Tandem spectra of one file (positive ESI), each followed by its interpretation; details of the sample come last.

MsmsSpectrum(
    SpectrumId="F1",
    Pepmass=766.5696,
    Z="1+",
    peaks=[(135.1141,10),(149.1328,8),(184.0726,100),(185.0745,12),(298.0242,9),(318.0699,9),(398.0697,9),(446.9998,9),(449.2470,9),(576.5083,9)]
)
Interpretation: [M+H]+ of PC O-36:5, C44H80NO7P (rule-based lipid annotation). RT 442 s.

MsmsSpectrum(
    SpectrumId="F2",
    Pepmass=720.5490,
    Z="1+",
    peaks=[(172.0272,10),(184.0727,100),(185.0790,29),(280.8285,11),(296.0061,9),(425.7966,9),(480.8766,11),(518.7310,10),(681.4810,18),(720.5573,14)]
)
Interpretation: Level 3: PC 31:0 | C39H78NO8P | [M+H]+. RT 459 s.

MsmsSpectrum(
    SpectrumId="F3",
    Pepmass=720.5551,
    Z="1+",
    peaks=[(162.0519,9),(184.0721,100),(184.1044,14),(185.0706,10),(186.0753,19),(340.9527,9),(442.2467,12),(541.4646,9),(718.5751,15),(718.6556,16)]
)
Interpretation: phosphatidylcholine; PC 31:0; C39H78NO8P; [M+H]+. RT 528 s.

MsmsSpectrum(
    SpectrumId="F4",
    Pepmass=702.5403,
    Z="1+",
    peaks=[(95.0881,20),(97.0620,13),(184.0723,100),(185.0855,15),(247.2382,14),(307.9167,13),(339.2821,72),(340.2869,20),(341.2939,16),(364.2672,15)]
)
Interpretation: Best ion formula, uncertain: C39H77NO7P+. Likely class: Glycerophospholipids. Confidence 0.78. RT 533 s.

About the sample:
Mass spectrometer: maXis
Run type: blank
Method: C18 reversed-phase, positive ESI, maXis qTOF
Title: Cross Sectional CF Sputum Samples
